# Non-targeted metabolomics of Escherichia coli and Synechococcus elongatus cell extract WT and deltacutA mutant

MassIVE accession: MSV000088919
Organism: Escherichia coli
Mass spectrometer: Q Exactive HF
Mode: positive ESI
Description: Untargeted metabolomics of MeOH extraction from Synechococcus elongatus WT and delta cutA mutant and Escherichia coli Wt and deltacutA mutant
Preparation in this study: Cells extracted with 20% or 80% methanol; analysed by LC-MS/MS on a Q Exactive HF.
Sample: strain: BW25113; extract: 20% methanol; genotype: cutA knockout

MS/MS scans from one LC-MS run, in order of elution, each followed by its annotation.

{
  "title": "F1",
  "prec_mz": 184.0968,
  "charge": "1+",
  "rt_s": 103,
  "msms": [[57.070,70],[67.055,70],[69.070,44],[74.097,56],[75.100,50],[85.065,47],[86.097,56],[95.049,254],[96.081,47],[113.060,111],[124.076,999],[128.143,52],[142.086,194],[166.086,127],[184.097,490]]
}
Ion formula C9H14NO3+; adduct and structure open.
Peaks:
  57.070 C4H9+ loss of C5H5NO3
  67.055 C5H7+ loss of C4H7NO3
  69.070 C5H9+ loss of C4H5NO3
  85.065 C5H9O+ loss of C4H5NO2
  86.097 C5H12N+ loss of C4H2O3
  95.049 C6H7O+ loss of C3H7NO2
  96.081 C6H10N+ loss of C3H4O3
  113.060 C6H9O2+ loss of C3H5NO
  124.076 C7H10NO+ loss of C2H4O2
  142.086 C7H12NO2+ loss of C2H2O
  166.086 C9H12NO2+ loss of H2O
  184.097 C9H14NO3+ precursor

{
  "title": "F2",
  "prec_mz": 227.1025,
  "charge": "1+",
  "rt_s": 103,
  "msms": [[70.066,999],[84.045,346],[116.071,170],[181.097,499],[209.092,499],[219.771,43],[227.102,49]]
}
[M+H]+, C10H14N2O4, O=C1CCC(C(=O)N2CCCC2C(=O)O)N1, PyroGlu-Pro [level 2]. (Carboxylic acids and derivatives).
Peaks:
  70.066 C4H8N+ pyrrolinium (proline/pyrrolidine immonium)
  84.045 C4H6NO+ from *C1CCC(=O)N1
  116.071 C5H10NO2+ loss of C5H5NO2
  181.097 C9H13N2O2+ loss of CH2O2
  209.092 C10H13N2O3+ loss of H2O
  227.102 C10H15N2O4+ precursor

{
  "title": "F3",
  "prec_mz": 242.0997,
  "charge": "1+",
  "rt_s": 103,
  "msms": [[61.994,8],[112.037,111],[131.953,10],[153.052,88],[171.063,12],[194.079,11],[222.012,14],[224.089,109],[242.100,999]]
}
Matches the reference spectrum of pantothenic acid. Formula C9H17NO5, ion [M+Na]+, structure CC(C)(CO)C(O)C(=O)NCCC(=O)O. Compound class: Organic oxygen compounds / Organooxygen compounds.
Peaks:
  112.037 C3H7NNaO2+ loss of C6H10O3
  153.052 C6H10NaO3+ loss of C3H7NO2
  171.063 C6H12NaO4+ loss of C3H5NO
  194.079 C8H13NNaO3+ loss of CH4O2
  224.089 C9H15NNaO4+ loss of H2O
  242.100 C9H17NNaO5+ precursor

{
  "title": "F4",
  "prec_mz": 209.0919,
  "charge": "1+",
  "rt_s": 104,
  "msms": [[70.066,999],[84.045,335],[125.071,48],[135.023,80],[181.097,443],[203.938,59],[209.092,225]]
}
Ion formula C10H13N2O3+; adduct and structure open. Likely class: Carboxylic acids and derivatives.
Peaks:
  70.066 C4H8N+ loss of C6H5NO3
  84.045 C4H6NO+ loss of C6H7NO2
  125.071 C6H9N2O+ loss of C4H4O2
  181.097 C9H13N2O2+ loss of CO
  209.092 C10H13N2O3+ precursor
Possible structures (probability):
  1,7-diazatricyclo[7.3.0.03,7]dodecane-2,6,8-trione, O=C1C2CCC(=O)N2C(=O)C2CCCN12 as [M+H]+ 0.21
  Cyclo(Pro-Glu), O=C(O)CCC1NC(=O)C2CCCN2C1=O as [M+H-H2O]+ 0.10
  PyroGlu-Pro, O=C1CCC(C(=O)N2CCCC2C(=O)O)N1 as [M+H-H2O]+ 0.06
  none of these 0.63

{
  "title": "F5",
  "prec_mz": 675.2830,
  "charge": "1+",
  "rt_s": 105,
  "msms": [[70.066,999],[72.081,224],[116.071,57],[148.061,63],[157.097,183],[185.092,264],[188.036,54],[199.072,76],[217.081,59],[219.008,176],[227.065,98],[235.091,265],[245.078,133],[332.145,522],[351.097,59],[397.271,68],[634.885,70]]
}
Likely formula C27H42N6O14 ([M+H]+, ion C27H43N6O14+).
Peaks:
  70.066 C4H8N+
  72.081 C4H10N+
  116.071 C5H10NO2+
  148.061 C5H10NO4+
  157.097 C7H13N2O2+
  185.092 C8H13N2O3+
  199.072 C8H11N2O4+
  332.145 C13H22N3O7+
Possible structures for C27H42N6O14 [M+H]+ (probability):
  CC(C)C(NC(=O)C(CC(=O)O)NC(=O)C(N)CCC(=O)O)C(=O)N1CCCC1C(=O)NC(CO)C(=O)NC(CCC(=O)O)C(=O)O (in silico) 0.10
  none of these 0.90

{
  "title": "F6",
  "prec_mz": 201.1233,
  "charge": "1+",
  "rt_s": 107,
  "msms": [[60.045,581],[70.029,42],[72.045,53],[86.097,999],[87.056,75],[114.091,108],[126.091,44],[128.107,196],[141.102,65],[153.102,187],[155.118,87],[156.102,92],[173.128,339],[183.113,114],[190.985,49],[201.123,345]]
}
Likely formula C9H16N2O3 ([M+H]+, ion C9H17N2O3+). Likely class: Carboxylic acids and derivatives.
Peaks:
  60.045 C2H6NO+ loss of C7H11NO2
  70.029 C3H4NO+ loss of C6H13NO2
  72.045 C3H6NO+ loss of C6H11NO2
  86.097 C5H12N+ loss of C4H5NO3
  87.056 C3H7N2O+ loss of C6H10O2
  114.091 C6H12NO+ loss of C3H5NO2
  126.091 C7H12NO+ loss of C2H5NO2
  128.107 C7H14NO+ loss of C2H3NO2
  141.102 C7H13N2O+ loss of C2H4O2
  153.102 C8H13N2O+ loss of CH4O2
  155.118 C8H15N2O+ loss of CH2O2
  156.102 C8H14NO2+ loss of CH3NO
  173.128 C8H17N2O2+ loss of CO
  183.113 C9H15N2O2+ loss of H2O
  201.123 C9H17N2O3+ precursor
Possible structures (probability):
  CC(C)CC1N=C(O)C(CO)N=C1O as [M+H]+ 0.30
  Cyclo-(Ile-Ser), CCC(C)C1NC(=O)C(CO)NC1=O as [M+H]+ 0.14
  Serylleucine, CC(C)CC(NC(=O)C(N)CO)C(=O)O as [M+H-H2O]+ 0.05
  none of these 0.51

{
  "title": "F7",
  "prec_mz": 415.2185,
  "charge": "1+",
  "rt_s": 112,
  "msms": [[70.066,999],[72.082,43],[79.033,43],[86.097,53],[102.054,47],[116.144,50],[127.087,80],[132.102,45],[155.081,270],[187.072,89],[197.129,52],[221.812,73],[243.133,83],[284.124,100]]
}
Likely formula C18H30N4O7 ([M+H]+, ion C18H31N4O7+). Likely class: Polypeptides.
Peaks:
  70.066 C4H8N+
  72.082 C4H10N+
  86.097 C5H12N+
  116.144 C7H18N+
  127.087 C6H11N2O+
  132.102 C6H14NO2+
  155.081 C7H11N2O2+
  187.072 C7H11N2O4+
  197.129 C10H17N2O2+
  284.124 C12H18N3O5+ loss of C6H13NO2
Possible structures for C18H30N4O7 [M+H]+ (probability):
  CC(C)CC(NC(=O)C(CCC(=O)O)NC(=O)CNC(=O)C1CCCN1)C(=O)O (in silico) 0.11
  CCC(C)C(NC(=O)C(CCC(=O)O)NC(=O)CNC(=O)C1CCCN1)C(=O)O (in silico) 0.08
  none of these 0.81

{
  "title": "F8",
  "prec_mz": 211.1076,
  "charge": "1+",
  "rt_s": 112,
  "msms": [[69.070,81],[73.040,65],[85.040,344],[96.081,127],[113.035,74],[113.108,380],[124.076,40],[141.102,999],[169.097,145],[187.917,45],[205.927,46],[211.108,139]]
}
Ion formula C10H15N2O3+; adduct and structure open. Likely class: Carboxylic acids and derivatives.
Peaks:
  69.070 C5H9+ loss of C5H6N2O3
  73.040 C2H5N2O+ loss of C8H10O2
  85.040 C3H5N2O+ loss of C7H10O2
  96.081 C6H10N+ loss of C4H5NO3
  113.035 C4H5N2O2+ loss of C6H10O
  113.108 C6H13N2+ loss of C4H2O3
  124.076 C7H10NO+ loss of C3H5NO2
  141.102 C7H13N2O+ loss of C3H2O2
  169.097 C8H13N2O2+ loss of C2H2O
  211.108 C10H15N2O3+ precursor

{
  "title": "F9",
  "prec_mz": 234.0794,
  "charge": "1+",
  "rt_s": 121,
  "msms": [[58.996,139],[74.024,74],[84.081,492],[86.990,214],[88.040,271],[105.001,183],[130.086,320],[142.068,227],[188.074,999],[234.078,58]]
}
Likely formula C9H15NO4S ([M+H]+, ion C9H16NO4S+). Likely class: Carboxylic acids and derivatives.
Peaks:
  58.996 C2H3S+ loss of C7H13NO4
  74.024 C2H4NO2+ loss of C7H12O2S
  84.081 C5H10N+ loss of C4H6O4S
  86.990 C3H3OS+ loss of C6H13NO3
  88.040 C3H6NO2+ loss of C6H10O2S
  105.001 C3H5O2S+ loss of C6H11NO2
  130.086 C6H12NO2+ loss of C3H4O2S
  142.068 C7H12NS+ loss of C2H4O4
  188.074 C8H14NO2S+ loss of CH2O2
  234.078 C9H16NO4S+ precursor
Possible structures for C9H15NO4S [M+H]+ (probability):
  CC(C)CC1(C(=O)O)NC(C(=O)O)CS1 (in silico) 0.16
  none of these 0.84

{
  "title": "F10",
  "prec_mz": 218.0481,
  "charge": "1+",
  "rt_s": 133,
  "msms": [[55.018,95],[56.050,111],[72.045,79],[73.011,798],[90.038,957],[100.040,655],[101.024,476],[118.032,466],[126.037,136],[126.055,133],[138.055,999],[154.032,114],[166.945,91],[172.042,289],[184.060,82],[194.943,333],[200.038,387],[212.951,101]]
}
Ion formula C8H12NO4S+; adduct and structure open.
Peaks:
  55.018 C3H3O+ loss of C5H9NO3S
  56.050 C3H6N+ loss of C5H6O4S
  72.045 C3H6NO+ loss of C5H6O3S
  73.011 C3H5S+ loss of C5H7NO4
  90.038 C3H8NS+ loss of C5H4O4
  100.040 C4H6NO2+ loss of C4H6O2S
  101.024 C4H5O3+ loss of C4H7NOS
  118.032 C4H8NOS+ loss of C4H4O3
  126.037 C6H8NS+ loss of C2H4O4
  126.055 C6H8NO2+ loss of C2H4O2S
  138.055 C7H8NO2+ loss of CH4O2S
  154.032 C7H8NOS+ loss of CH2O2 + H2O
  172.042 C7H10NO2S+ loss of CH2O2
  184.060 C8H10NO4+ loss of H2S
  200.038 C8H10NO3S+ loss of H2O
Possible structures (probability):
  2-(3-carboxypropanoylamino)-4-sulfanylbutanoic acid, O=C(O)CCC(=O)NC(CCS)C(=O)O as [M+H-H2O]+ 0.30
  4-oxo-4-[(2-oxothiolan-3-yl)amino]butanoic acid, O=C(O)CCC(=O)NC1CCSC1=O as [M+H]+ 0.28
  none of these 0.42

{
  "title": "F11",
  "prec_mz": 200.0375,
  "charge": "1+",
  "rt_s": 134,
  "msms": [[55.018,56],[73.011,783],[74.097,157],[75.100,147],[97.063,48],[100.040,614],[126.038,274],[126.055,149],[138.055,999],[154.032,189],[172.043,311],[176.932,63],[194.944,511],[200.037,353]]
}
Ion formula probably C8H10NO3S+. May be an in-source fragment. May be an in-source fragment of F10.
Peaks:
  55.018 C3H3O+ loss of C5H7NO2S
  73.011 C3H5S+ loss of C5H5NO3
  100.040 C4H6NO2+ loss of C4H4OS
  126.038 C6H8NS+ loss of C2H2O3
  126.055 C6H8NO2+ loss of C2H2OS
  138.055 C7H8NO2+ loss of CH2OS
  154.032 C7H8NOS+ loss of CH2O2
  172.043 C7H10NO2S+ loss of CO
  200.037 C8H10NO3S+ precursor

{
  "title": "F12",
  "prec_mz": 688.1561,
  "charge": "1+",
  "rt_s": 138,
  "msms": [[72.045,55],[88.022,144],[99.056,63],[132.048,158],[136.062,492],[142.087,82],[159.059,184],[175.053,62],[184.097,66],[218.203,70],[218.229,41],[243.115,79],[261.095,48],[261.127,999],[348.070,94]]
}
[M+H]+ of C21H35N7O13P2S: 3'-Dephosphocoenzyme A, CC(C)(COP(=O)(O)OP(=O)(O)OCC1OC(n2cnc3c(N)ncnc32)C(O)C1O)C(O)C(=O)NCCC(=O)NCCS. Likely class: Purine nucleotides.
Peaks:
  72.045 C3H6NO+
  88.022 C3H6NS+
  99.056 C4H7N2O+
  132.048 C5H10NOS+ from *CCC(=O)NCCS
  136.062 C5H6N5+ protonated adenine
  142.087 C7H12NO2+
  159.059 C6H11N2OS+
Possible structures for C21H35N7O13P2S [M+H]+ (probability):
  3'-Dephosphocoenzyme A, CC(C)(COP(=O)(O)OP(=O)(O)OCC1OC(n2cnc3c(N)ncnc32)C(O)C1O)C(O)C(=O)NCCC(=O)NCCS 0.97
  none of these 0.03

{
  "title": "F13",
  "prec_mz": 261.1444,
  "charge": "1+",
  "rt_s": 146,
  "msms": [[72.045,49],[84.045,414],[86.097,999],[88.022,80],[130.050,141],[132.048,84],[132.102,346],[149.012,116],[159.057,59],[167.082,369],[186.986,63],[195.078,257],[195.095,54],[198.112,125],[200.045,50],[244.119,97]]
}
Likely formula C11H20N2O5 ([M+H]+, ion C11H21N2O5+). Likely class: Carboxylic acids and derivatives.
Peaks:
  72.045 C3H6NO+ loss of C8H15NO4
  84.045 C4H6NO+ loss of C7H15NO4
  86.097 C5H12N+ loss of C6H9NO5
  130.050 C5H8NO3+ loss of C6H13NO2
  132.102 C6H14NO2+ loss of C5H7NO3
  167.082 C8H11N2O2+ loss of C3H10O3
  198.112 C10H16NO3+ loss of CH5NO2
  244.119 C11H18NO5+ loss of NH3
Possible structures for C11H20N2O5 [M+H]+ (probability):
  gamma-Glutamylleucine, CC(C)CC(NC(=O)CCC(N)C(=O)O)C(=O)O 0.19
  gamma-Glu-Ile, CCC(C)C(NC(=O)CCC(N)C(=O)O)C(=O)O 0.11
  Glu-Leu, CC(C)CC(NC(=O)C(N)CCC(=O)O)C(=O)O 0.09
  none of these 0.61

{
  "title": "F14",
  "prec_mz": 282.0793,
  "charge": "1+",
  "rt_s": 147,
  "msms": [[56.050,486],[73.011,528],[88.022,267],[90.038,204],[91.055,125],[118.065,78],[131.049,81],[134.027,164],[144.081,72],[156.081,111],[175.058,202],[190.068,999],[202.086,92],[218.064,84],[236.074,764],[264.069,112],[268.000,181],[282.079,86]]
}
Ion formula C13H16NO4S+; adduct and structure open. Likely class: Carboxylic acids and derivatives.
Peaks:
  56.050 C3H6N+
  73.011 C3H5S+
  88.022 C3H6NS+ loss of C10H10O4
  90.038 C3H8NS+ loss of C10H8O4
  91.055 C7H7+ loss of C6H9NO4S
  118.065 C8H8N+ loss of C5H8O4S
  131.049 C9H7O+ loss of C4H9NO3S
  134.027 C4H8NO2S+ loss of C9H8O2
  144.081 C10H10N+ loss of C3H6O4S
  156.081 C11H10N+ loss of C2H6O4S
  175.058 C11H11S+ loss of C2H5NO4
  190.068 C11H12NS+ loss of C2H4O4
  202.086 C12H12NO2+ loss of CH4O2S
  218.064 C12H12NOS+ loss of CH2O2 + H2O
  236.074 C12H14NO2S+ loss of CH2O2
  264.069 C13H14NO3S+ loss of H2O
  282.079 C13H16NO4S+ precursor

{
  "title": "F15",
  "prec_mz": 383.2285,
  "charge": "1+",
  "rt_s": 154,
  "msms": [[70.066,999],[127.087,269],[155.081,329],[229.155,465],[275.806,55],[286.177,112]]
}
Likely formula C18H30N4O5 ([M+H]+, ion C18H31N4O5+). Likely class: Polypeptides.
Peaks:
  70.066 C4H8N+
  127.087 C6H11N2O+
  155.081 C7H11N2O2+
  229.155 C11H21N2O3+ loss of C7H10N2O2
  286.177 C13H24N3O4+ loss of C5H7NO
Possible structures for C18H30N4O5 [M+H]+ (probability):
  CC(C)CC(NC(=O)C1CCCN1C(=O)C1CCCN1C(=O)CN)C(=O)O (in silico) 0.10
  CCC(C)C(NC(=O)C1CCCN1C(=O)C1CCCN1C(=O)CN)C(=O)O (in silico) 0.06
  none of these 0.84

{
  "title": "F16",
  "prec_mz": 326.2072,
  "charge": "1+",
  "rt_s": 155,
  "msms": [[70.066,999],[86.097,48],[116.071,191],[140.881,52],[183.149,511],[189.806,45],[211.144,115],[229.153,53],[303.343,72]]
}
Likely formula C16H27N3O4 ([M+H]+, ion C16H28N3O4+).
Peaks:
  70.066 C4H8N+
  86.097 C5H12N+
  116.071 C5H10NO2+
  183.149 C10H19N2O+ loss of C6H9NO3
  211.144 C11H19N2O2+ loss of C5H9NO2
Possible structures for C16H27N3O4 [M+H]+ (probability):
  Pro-Ile-Pro, CCC(C)C(NC(=O)C1CCCN1)C(=O)N1CCCC1C(=O)O 0.15
  Ile-Pro-Pro, CCC(C)C(N)C(=O)N1CCCC1C(=O)N1CCCC1C(=O)O 0.08
  Pro-Leu-Pro, CC(C)CC(NC(=O)C1CCCN1)C(=O)N1CCCC1C(=O)O 0.07
  none of these 0.70

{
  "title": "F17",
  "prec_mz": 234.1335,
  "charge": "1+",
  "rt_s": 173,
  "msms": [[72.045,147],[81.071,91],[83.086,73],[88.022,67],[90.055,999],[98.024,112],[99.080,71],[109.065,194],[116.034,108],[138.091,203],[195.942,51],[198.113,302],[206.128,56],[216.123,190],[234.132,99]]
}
Likely formula C10H19NO5 ([M+H]+, ion C10H20NO5+).
Peaks:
  72.045 C3H6NO+ loss of C7H14O4
  81.071 C6H9+ loss of C4H11NO5
  83.086 C6H11+ loss of C4H9NO5
  90.055 C3H8NO2+ loss of C7H12O3
  98.024 C4H4NO2+ loss of C6H16O3
  99.080 C6H11O+ loss of C4H9NO4
  109.065 C7H9O+ loss of C3H11NO4
  116.034 C4H6NO3+ loss of C6H14O2
  138.091 C8H12NO+ loss of C2H8O4
  198.113 C10H16NO3+ loss of 2 H2O
  216.123 C10H18NO4+ loss of H2O
  234.132 C10H20NO5+ precursor
Possible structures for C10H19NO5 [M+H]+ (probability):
  CC(O)C(C)(C)C(O)C(=O)NCCC(=O)O 0.20
  CCC(C)(CO)C(O)C(=O)NCCC(=O)O (in silico) 0.10
  CC(C)(CCO)C(O)C(=O)NCCC(=O)O 0.03
  none of these 0.67

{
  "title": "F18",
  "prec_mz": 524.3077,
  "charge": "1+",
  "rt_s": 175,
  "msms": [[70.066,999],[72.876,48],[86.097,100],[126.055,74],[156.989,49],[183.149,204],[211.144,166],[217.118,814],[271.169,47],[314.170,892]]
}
Likely formula C25H41N5O7 ([M+H]+, ion C25H42N5O7+). Likely class: Polypeptides.
Peaks:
  70.066 C4H8N+
  86.097 C5H12N+
  126.055 C6H8NO2+
  183.149 C10H19N2O+
  211.144 C11H19N2O2+
  217.118 C9H17N2O4+
  271.169 C18H23O2+
Possible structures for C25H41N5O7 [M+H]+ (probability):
  CCC(C)C(NC(=O)C1CCCN1)C(=O)N1CCCC1C(=O)N1CCCC1C(=O)NC(C(=O)O)C(C)O (in silico) 0.13
  none of these 0.87

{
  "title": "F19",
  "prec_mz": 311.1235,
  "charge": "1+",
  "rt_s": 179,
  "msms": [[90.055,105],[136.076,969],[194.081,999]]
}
Likely formula C14H18N2O6 ([M+H]+, ion C14H19N2O6+).
Peaks:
  90.055 C3H8NO2+
  136.076 C8H10NO+ loss of C6H9NO5
  194.081 C10H12NO3+ loss of C4H7NO3

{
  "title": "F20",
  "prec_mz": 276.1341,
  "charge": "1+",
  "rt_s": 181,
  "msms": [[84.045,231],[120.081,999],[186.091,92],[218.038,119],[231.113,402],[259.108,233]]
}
Ion formula C14H18N3O3+; adduct and structure open. Likely class: Carboxylic acids and derivatives.
Peaks:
  84.045 C4H6NO+ loss of C10H12N2O2
  120.081 C8H10N+ loss of C6H8N2O3
  186.091 C12H12NO+ loss of C2H6N2O2
  231.113 C13H15N2O2+ loss of CH3NO
  259.108 C14H15N2O3+ loss of NH3
Possible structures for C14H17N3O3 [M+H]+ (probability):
  Cyclo(S-Phe-S-Gln), NC(=O)CCC1NC(=O)C(Cc2ccccc2)NC1=O 0.30
  none of these 0.70
